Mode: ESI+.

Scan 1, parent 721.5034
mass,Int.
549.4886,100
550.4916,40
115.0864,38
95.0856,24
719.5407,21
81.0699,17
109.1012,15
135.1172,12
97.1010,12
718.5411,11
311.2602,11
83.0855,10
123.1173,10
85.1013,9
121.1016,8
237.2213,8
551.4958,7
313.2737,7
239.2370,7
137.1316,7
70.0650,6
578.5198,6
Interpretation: Likely formula C38H73O10P ([M+H]+, ion C38H74O10P+). Observed at 20.0 min.
Annotated peaks: 549.4886: C35H65O4+ (loss of C3H9O6P); 313.2737: C19H37O3+; 239.2370: C16H31O+; 237.2213: C16H29O+; 137.1316: C10H17+; 135.1172: C10H15+; 123.1173: C9H15+; 121.1016: C9H13+; 109.1012: C8H13+; 97.1010: C7H13+; 95.0856: C7H11+; 85.1013: C6H13+; 83.0855: C6H11+; 81.0699: C6H9+

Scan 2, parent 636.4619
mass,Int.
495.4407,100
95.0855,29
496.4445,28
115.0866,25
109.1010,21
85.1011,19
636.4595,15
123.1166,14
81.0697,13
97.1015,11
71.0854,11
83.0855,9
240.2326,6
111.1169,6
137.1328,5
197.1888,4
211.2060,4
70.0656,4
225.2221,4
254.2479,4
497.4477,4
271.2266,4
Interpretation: Lipid: PE 28:0 (C33H66NO8P, [M+H]+). Observed at 20.0 min.
Annotated peaks: 636.4595: precursor; 495.4407: C31H59O4+ (loss of C2H8NO4P); 240.2326: C15H30NO+; 211.2060: C14H27O+; 197.1888: C13H25O+; 137.1328: C10H17+; 123.1166: C9H15+; 111.1169: C8H15+; 109.1010: C8H13+; 97.1015: C7H13+; 95.0855: C7H11+; 85.1011: C6H13+; 83.0855: C6H11+; 81.0697: C6H9+; 71.0854: C5H11+; 70.0656: C4H8N+

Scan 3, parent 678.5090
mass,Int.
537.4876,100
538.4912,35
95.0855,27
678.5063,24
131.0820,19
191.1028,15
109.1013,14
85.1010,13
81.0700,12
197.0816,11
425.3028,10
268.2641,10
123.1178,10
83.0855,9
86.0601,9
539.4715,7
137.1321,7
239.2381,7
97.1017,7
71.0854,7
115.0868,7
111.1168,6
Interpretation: Fragments are those of a phosphatidylethanolamine. Mass fits PE 31:0, C36H72NO8P, as [M+H]+. Observed at 20.0 min.
Annotated peaks: 678.5063: precursor; 537.4876: C34H65O4+ (loss of C2H8NO4P); 425.3028: C21H46O6P+; 268.2641: C17H34NO+; 137.1321: C10H17+; 111.1168: C8H15+; 109.1013: C8H13+; 97.1017: C7H13+; 95.0855: C7H11+; 86.0601: C4H8NO+; 85.1010: C6H13+; 83.0855: C6H11+; 81.0700: C6H9+; 71.0854: C5H11+

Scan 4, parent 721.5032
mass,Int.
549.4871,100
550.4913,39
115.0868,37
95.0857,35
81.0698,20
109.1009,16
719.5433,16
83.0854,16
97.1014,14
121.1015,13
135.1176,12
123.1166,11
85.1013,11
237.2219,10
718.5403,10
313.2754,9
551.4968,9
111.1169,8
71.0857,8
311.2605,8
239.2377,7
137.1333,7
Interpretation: Likely formula C38H73O10P ([M+H]+, ion C38H74O10P+). Class: Glycerophospholipids. Observed at 20.0 min.
Annotated peaks: 549.4871: C35H65O4+ (loss of C3H9O6P); 239.2377: C16H31O+; 237.2219: C16H29O+; 137.1333: C10H17+; 135.1176: C10H15+; 123.1166: C9H15+; 121.1015: C9H13+; 111.1169: C8H15+; 109.1009: C8H13+; 97.1014: C7H13+; 95.0857: C7H11+; 85.1013: C6H13+; 83.0854: C6H11+; 81.0698: C6H9+; 71.0857: C5H11+

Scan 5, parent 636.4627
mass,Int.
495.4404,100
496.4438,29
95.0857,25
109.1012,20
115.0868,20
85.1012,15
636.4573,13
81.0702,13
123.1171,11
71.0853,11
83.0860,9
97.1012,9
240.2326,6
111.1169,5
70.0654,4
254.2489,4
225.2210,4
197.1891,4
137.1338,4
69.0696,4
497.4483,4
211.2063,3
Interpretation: phosphatidylethanolamine; PE 28:0; C33H66NO8P; [M+H]+. Observed at 20.0 min.
Annotated peaks: 636.4573: precursor; 495.4404: C31H59O4+ (loss of C2H8NO4P); 240.2326: C15H30NO+; 225.2210: C15H29O+; 197.1891: C13H25O+; 123.1171: C9H15+; 111.1169: C8H15+; 109.1012: C8H13+; 97.1012: C7H13+; 95.0857: C7H11+; 85.1012: C6H13+; 83.0860: C6H11+; 81.0702: C6H9+; 71.0853: C5H11+; 70.0654: C4H8N+

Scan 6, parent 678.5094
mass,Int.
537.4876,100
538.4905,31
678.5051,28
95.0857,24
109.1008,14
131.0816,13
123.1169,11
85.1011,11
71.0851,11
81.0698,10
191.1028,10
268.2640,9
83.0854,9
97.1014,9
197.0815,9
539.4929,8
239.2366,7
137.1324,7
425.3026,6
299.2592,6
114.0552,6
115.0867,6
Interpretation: Fragments are those of a phosphatidylethanolamine. Mass fits PE 31:0, C36H72NO8P, as [M+H]+. Observed at 20.0 min.
Annotated peaks: 678.5051: precursor; 537.4876: C34H65O4+ (loss of C2H8NO4P); 425.3026: C21H46O6P+; 299.2592: C18H35O3+; 268.2640: C17H34NO+; 239.2366: C16H31O+; 197.0815: C10H13O4+; 137.1324: C10H17+; 123.1169: C9H15+; 114.0552: C5H8NO2+; 109.1008: C8H13+; 97.1014: C7H13+; 95.0857: C7H11+; 85.1011: C6H13+; 83.0854: C6H11+; 81.0698: C6H9+; 71.0851: C5H11+

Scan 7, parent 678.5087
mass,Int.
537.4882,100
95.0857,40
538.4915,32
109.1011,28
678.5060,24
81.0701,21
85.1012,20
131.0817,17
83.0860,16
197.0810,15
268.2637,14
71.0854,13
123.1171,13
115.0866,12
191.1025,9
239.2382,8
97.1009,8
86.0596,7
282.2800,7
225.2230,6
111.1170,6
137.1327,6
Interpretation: [M+H]+ of PE 31:0, C36H72NO8P (rule-based lipid annotation). Observed at 20.0 min.
Annotated peaks: 678.5060: precursor; 537.4882: C34H65O4+ (loss of C2H8NO4P); 282.2800: C18H36NO+; 268.2637: C17H34NO+; 197.0810: C10H13O4+; 137.1327: C10H17+; 123.1171: C9H15+; 111.1170: C8H15+; 109.1011: C8H13+; 97.1009: C7H13+; 95.0857: C7H11+; 86.0596: C4H8NO+; 85.1012: C6H13+; 83.0860: C6H11+; 81.0701: C6H9+; 71.0854: C5H11+

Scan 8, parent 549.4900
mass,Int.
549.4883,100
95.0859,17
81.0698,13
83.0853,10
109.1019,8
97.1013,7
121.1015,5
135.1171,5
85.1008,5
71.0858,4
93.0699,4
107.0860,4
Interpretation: Composition C35H65O4+; not identified further. Class: Glycerolipids. Observed at 20.1 min.
Annotated peaks: 549.4883: precursor; 135.1171: C10H15+; 121.1015: C9H13+; 109.1019: C8H13+; 107.0860: C8H11+; 97.1013: C7H13+; 95.0859: C7H11+; 93.0699: C7H9+; 85.1008: C6H13+; 83.0853: C6H11+; 81.0698: C6H9+; 71.0858: C5H11+

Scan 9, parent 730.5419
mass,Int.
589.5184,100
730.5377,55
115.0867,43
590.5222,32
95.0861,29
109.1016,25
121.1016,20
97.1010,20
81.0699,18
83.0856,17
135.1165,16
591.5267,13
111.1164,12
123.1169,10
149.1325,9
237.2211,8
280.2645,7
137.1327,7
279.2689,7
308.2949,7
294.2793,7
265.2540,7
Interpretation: phosphatidylethanolamine; PE 35:2; C40H76NO8P; [M+H]+. Only the total of carbons and double bonds is known. Observed at 20.1 min.
Annotated peaks: 730.5377: precursor; 589.5184: C38H69O4+ (loss of C2H8NO4P); 308.2949: C20H38NO+; 294.2793: C19H36NO+; 280.2645: C18H34NO+; 279.2689: C19H35O+; 237.2211: C16H29O+; 149.1325: C11H17+; 137.1327: C10H17+; 135.1165: C10H15+; 123.1169: C9H15+; 121.1016: C9H13+; 111.1164: C8H15+; 109.1016: C8H13+; 97.1010: C7H13+; 95.0861: C7H11+; 83.0856: C6H11+; 81.0699: C6H9+

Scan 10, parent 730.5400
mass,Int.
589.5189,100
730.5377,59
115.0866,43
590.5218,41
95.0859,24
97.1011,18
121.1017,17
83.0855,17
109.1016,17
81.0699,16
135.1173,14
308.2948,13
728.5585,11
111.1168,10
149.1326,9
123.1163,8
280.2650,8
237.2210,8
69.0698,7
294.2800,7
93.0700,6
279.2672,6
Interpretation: Fragments are those of a phosphatidylethanolamine. Mass fits PE 35:2, C40H76NO8P, as [M+H]+. Observed at 20.1 min.
Annotated peaks: 730.5377: precursor; 589.5189: C38H69O4+ (loss of C2H8NO4P); 308.2948: C20H38NO+; 294.2800: C19H36NO+; 279.2672: C19H35O+; 237.2210: C16H29O+; 149.1326: C11H17+; 135.1173: C10H15+; 123.1163: C9H15+; 121.1017: C9H13+; 111.1168: C8H15+; 109.1016: C8H13+; 97.1011: C7H13+; 95.0859: C7H11+; 93.0700: C7H9+; 83.0855: C6H11+; 81.0699: C6H9+; 69.0698: C5H9+

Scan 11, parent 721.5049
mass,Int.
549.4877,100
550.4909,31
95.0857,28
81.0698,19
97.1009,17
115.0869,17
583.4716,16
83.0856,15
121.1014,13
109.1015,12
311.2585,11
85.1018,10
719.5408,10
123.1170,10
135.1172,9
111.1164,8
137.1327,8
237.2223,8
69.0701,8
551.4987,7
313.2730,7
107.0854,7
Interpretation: Likely formula C38H73O10P ([M+H]+, ion C38H74O10P+). Class: Glycerophospholipids. Observed at 20.1 min.
Annotated peaks: 583.4716: C31H68O7P+ (loss of C7H6O3); 549.4877: C35H65O4+ (loss of C3H9O6P); 313.2730: C19H37O3+; 311.2585: C19H35O3+; 137.1327: C10H17+; 135.1172: C10H15+; 123.1170: C9H15+; 121.1014: C9H13+; 111.1164: C8H15+; 109.1015: C8H13+; 107.0854: C8H11+; 97.1009: C7H13+; 95.0857: C7H11+; 85.1018: C6H13+; 83.0856: C6H11+; 81.0698: C6H9+; 69.0701: C5H9+

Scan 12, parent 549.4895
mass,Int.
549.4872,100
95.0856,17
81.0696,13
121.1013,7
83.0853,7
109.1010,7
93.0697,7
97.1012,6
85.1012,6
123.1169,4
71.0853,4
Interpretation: Composition C35H65O4+; not identified further. Class: Glycerolipids. May be an in-source fragment of scan 11. Observed at 20.1 min.
Annotated peaks: 549.4872: precursor; 123.1169: C9H15+; 121.1013: C9H13+; 109.1010: C8H13+; 97.1012: C7H13+; 95.0856: C7H11+; 93.0697: C7H9+; 85.1012: C6H13+; 83.0853: C6H11+; 81.0696: C6H9+; 71.0853: C5H11+

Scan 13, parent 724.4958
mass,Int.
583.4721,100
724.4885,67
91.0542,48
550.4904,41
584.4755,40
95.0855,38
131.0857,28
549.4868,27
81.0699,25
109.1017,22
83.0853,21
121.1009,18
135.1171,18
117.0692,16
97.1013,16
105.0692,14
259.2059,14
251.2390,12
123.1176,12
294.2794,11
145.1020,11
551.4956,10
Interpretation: Lipid: PE 35:5 (C40H70NO8P, [M+H]+). Observed at 20.1 min.
Annotated peaks: 724.4885: precursor; 583.4721: C38H63O4+ (loss of C2H8NO4P); 549.4868: C35H65O4+ (loss of C5H6NO4P); 294.2794: C19H36NO+; 259.2059: C18H27O+; 145.1020: C11H13+; 135.1171: C10H15+; 131.0857: C10H11+; 123.1176: C9H15+; 121.1009: C9H13+; 117.0692: C9H9+; 109.1017: C8H13+; 105.0692: C8H9+; 97.1013: C7H13+; 95.0855: C7H11+; 91.0542: C7H7+; 83.0853: C6H11+; 81.0699: C6H9+

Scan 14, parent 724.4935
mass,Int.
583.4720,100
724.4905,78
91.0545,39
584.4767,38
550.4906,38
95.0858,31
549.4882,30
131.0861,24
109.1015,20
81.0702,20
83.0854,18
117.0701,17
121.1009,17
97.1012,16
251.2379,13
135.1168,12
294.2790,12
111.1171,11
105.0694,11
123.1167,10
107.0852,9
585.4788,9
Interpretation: Level 3: PE 35:5 | C40H70NO8P | [M+H]+. Only the total of carbons and double bonds is known. Observed at 20.1 min.
Annotated peaks: 724.4905: precursor; 583.4720: C38H63O4+ (loss of C2H8NO4P); 549.4882: C35H65O4+ (loss of C5H6NO4P); 294.2790: C19H36NO+; 251.2379: C17H31O+; 135.1168: C10H15+; 131.0861: C10H11+; 123.1167: C9H15+; 121.1009: C9H13+; 117.0701: C9H9+; 111.1171: C8H15+; 109.1015: C8H13+; 107.0852: C8H11+; 105.0694: C8H9+; 97.1012: C7H13+; 95.0858: C7H11+; 91.0545: C7H7+; 83.0854: C6H11+; 81.0702: C6H9+

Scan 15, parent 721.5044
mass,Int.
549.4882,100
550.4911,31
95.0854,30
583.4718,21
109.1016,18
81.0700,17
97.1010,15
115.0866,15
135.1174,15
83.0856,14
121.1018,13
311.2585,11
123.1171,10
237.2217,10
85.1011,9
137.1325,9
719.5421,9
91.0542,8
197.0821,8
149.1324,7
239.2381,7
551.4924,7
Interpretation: Likely formula C38H73O10P ([M+H]+, ion C38H74O10P+). Observed at 20.1 min.
Annotated peaks: 583.4718: C31H68O7P+ (loss of C7H6O3); 549.4882: C35H65O4+ (loss of C3H9O6P); 311.2585: C19H35O3+; 237.2217: C16H29O+; 149.1324: C11H17+; 137.1325: C10H17+; 135.1174: C10H15+; 123.1171: C9H15+; 121.1018: C9H13+; 109.1016: C8H13+; 97.1010: C7H13+; 95.0854: C7H11+; 91.0542: C7H7+; 85.1011: C6H13+; 83.0856: C6H11+; 81.0700: C6H9+

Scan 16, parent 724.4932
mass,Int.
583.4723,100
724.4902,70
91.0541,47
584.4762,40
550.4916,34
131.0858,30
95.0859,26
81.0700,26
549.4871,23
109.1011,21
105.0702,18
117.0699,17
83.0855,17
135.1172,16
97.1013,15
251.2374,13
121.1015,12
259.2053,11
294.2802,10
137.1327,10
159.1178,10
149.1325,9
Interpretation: [M+H]+ of PE 35:5, C40H70NO8P (rule-based lipid annotation). Observed at 20.2 min.
Annotated peaks: 724.4902: precursor; 583.4723: C38H63O4+ (loss of C2H8NO4P); 549.4871: C35H65O4+ (loss of C5H6NO4P); 294.2802: C19H36NO+; 259.2053: C18H27O+; 251.2374: C17H31O+; 149.1325: C11H17+; 137.1327: C10H17+; 135.1172: C10H15+; 131.0858: C10H11+; 121.1015: C9H13+; 117.0699: C9H9+; 109.1011: C8H13+; 105.0702: C8H9+; 97.1013: C7H13+; 95.0859: C7H11+; 91.0541: C7H7+; 83.0855: C6H11+; 81.0700: C6H9+

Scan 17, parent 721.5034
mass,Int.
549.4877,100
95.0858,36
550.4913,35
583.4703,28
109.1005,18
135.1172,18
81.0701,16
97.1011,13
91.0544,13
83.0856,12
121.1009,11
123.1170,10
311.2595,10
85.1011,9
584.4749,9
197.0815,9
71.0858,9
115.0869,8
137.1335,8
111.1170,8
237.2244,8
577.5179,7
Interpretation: Likely formula C38H73O10P ([M+H]+, ion C38H74O10P+). Class: Glycerophospholipids. Observed at 20.2 min.
Annotated peaks: 583.4703: C31H68O7P+ (loss of C7H6O3); 577.5179: C37H69O4+ (loss of CH5O6P); 549.4877: C35H65O4+ (loss of C3H9O6P); 197.0815: C10H13O4+; 135.1172: C10H15+; 123.1170: C9H15+; 121.1009: C9H13+; 111.1170: C8H15+; 109.1005: C8H13+; 97.1011: C7H13+; 95.0858: C7H11+; 91.0544: C7H7+; 85.1011: C6H13+; 83.0856: C6H11+; 81.0701: C6H9+; 71.0858: C5H11+

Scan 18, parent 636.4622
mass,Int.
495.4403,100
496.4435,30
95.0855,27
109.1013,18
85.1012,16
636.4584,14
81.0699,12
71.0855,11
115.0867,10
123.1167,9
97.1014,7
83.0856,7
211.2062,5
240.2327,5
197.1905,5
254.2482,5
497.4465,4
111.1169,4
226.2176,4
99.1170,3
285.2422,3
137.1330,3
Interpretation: [M+H]+ of PE 28:0, C33H66NO8P (rule-based lipid annotation). Observed at 20.2 min.
Annotated peaks: 636.4584: precursor; 495.4403: C31H59O4+ (loss of C2H8NO4P); 254.2482: C16H32NO+; 240.2327: C15H30NO+; 211.2062: C14H27O+; 197.1905: C13H25O+; 123.1167: C9H15+; 109.1013: C8H13+; 97.1014: C7H13+; 95.0855: C7H11+; 85.1012: C6H13+; 83.0856: C6H11+; 81.0699: C6H9+; 71.0855: C5H11+

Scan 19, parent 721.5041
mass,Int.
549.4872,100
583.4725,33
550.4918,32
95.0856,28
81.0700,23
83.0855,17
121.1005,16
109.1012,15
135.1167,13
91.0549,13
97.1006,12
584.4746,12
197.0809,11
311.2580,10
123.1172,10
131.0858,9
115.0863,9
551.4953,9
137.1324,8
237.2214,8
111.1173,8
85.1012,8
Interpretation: Likely formula C38H73O10P ([M+H]+, ion C38H74O10P+). Class: Glycerophospholipids. Observed at 20.2 min.
Annotated peaks: 549.4872: C35H65O4+ (loss of C3H9O6P); 311.2580: C19H35O3+; 237.2214: C16H29O+; 197.0809: C10H13O4+; 137.1324: C10H17+; 135.1167: C10H15+; 131.0858: C10H11+; 123.1172: C9H15+; 121.1005: C9H13+; 111.1173: C8H15+; 109.1012: C8H13+; 97.1006: C7H13+; 95.0856: C7H11+; 91.0549: C7H7+; 85.1012: C6H13+; 83.0855: C6H11+; 81.0700: C6H9+

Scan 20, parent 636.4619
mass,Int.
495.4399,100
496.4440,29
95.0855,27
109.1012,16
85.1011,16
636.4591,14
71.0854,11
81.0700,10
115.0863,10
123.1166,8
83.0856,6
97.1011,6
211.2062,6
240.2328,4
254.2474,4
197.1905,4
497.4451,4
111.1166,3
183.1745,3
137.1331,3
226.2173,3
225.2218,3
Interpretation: Level 3: PE 28:0 | C33H66NO8P | [M+H]+. Observed at 20.3 min.
Annotated peaks: 636.4591: precursor; 495.4399: C31H59O4+ (loss of C2H8NO4P); 254.2474: C16H32NO+; 240.2328: C15H30NO+; 211.2062: C14H27O+; 197.1905: C13H25O+; 123.1166: C9H15+; 109.1012: C8H13+; 97.1011: C7H13+; 95.0855: C7H11+; 85.1011: C6H13+; 83.0856: C6H11+; 81.0700: C6H9+; 71.0854: C5H11+

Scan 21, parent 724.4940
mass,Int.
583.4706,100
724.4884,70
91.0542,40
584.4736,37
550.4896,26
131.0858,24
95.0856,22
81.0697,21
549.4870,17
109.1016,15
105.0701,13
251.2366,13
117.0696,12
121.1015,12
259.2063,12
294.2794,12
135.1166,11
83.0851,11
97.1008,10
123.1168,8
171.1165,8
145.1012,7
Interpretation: Fragments are those of a phosphatidylethanolamine. Mass fits PE 35:5, C40H70NO8P, as [M+H]+. Observed at 20.3 min.
Annotated peaks: 724.4884: precursor; 583.4706: C38H63O4+ (loss of C2H8NO4P); 549.4870: C35H65O4+ (loss of C5H6NO4P); 294.2794: C19H36NO+; 259.2063: C18H27O+; 251.2366: C17H31O+; 171.1165: C13H15+; 145.1012: C11H13+; 135.1166: C10H15+; 131.0858: C10H11+; 123.1168: C9H15+; 121.1015: C9H13+; 117.0696: C9H9+; 109.1016: C8H13+; 105.0701: C8H9+; 97.1008: C7H13+; 95.0856: C7H11+; 91.0542: C7H7+; 83.0851: C6H11+; 81.0697: C6H9+

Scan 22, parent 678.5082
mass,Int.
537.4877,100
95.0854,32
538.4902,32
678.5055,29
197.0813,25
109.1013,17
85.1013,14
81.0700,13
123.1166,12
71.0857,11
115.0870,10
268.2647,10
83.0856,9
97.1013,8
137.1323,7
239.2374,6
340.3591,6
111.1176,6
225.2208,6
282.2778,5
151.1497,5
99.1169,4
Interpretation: phosphatidylethanolamine; PE 31:0; C36H72NO8P; [M+H]+. Observed at 20.3 min.
Annotated peaks: 678.5055: precursor; 537.4877: C34H65O4+ (loss of C2H8NO4P); 282.2778: C18H36NO+; 239.2374: C16H31O+; 225.2208: C15H29O+; 197.0813: C10H13O4+; 137.1323: C10H17+; 123.1166: C9H15+; 111.1176: C8H15+; 109.1013: C8H13+; 97.1013: C7H13+; 95.0854: C7H11+; 85.1013: C6H13+; 83.0856: C6H11+; 81.0700: C6H9+; 71.0857: C5H11+

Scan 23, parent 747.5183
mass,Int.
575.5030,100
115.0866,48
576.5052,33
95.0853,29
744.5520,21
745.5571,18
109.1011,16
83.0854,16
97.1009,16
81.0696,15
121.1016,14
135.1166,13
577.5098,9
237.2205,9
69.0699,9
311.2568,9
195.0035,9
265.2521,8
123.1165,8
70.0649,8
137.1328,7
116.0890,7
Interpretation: Likely formula C40H75O10P ([M+H]+, ion C40H76O10P+). Class: Glycerophospholipids. Observed at 20.3 min.
Annotated peaks: 575.5030: C37H67O4+ (loss of C3H9O6P); 311.2568: C19H35O3+; 265.2521: C18H33O+; 237.2205: C16H29O+; 137.1328: C10H17+; 135.1166: C10H15+; 123.1165: C9H15+; 121.1016: C9H13+; 109.1011: C8H13+; 97.1009: C7H13+; 95.0853: C7H11+; 83.0854: C6H11+; 81.0696: C6H9+; 69.0699: C5H9+

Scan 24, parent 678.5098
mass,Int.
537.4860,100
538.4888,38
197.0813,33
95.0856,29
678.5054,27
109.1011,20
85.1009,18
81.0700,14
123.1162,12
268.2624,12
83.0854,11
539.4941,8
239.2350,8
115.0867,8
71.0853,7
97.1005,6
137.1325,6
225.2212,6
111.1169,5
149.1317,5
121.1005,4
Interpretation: [M+H]+ of PE 31:0, C36H72NO8P (rule-based lipid annotation). Observed at 20.3 min.
Annotated peaks: 678.5054: precursor; 537.4860: C34H65O4+ (loss of C2H8NO4P); 268.2624: C17H34NO+; 225.2212: C15H29O+; 197.0813: C10H13O4+; 149.1317: C11H17+; 137.1325: C10H17+; 123.1162: C9H15+; 121.1005: C9H13+; 111.1169: C8H15+; 109.1011: C8H13+; 97.1005: C7H13+; 95.0856: C7H11+; 85.1009: C6H13+; 83.0854: C6H11+; 81.0700: C6H9+; 71.0853: C5H11+

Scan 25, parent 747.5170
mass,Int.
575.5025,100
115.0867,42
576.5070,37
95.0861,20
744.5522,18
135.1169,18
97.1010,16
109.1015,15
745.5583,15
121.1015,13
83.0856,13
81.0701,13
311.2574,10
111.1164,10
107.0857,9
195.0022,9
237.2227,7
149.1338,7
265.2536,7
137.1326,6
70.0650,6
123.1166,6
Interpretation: Likely formula C40H75O10P ([M+H]+, ion C40H76O10P+). Observed at 20.3 min.
Annotated peaks: 575.5025: C37H67O4+ (loss of C3H9O6P); 311.2574: C19H35O3+; 265.2536: C18H33O+; 137.1326: C10H17+; 135.1169: C10H15+; 123.1166: C9H15+; 121.1015: C9H13+; 111.1164: C8H15+; 109.1015: C8H13+; 107.0857: C8H11+; 97.1010: C7H13+; 95.0861: C7H11+; 83.0856: C6H11+; 81.0701: C6H9+

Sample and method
Organism: Vibrio coralliilyticus
Instrument: impact II
Preparation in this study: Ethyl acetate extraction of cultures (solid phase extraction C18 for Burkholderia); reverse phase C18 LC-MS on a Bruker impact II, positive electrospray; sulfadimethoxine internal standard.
Sample metadata: material: bacterial culture from coral isolate; extract: dried (lyophilized) material
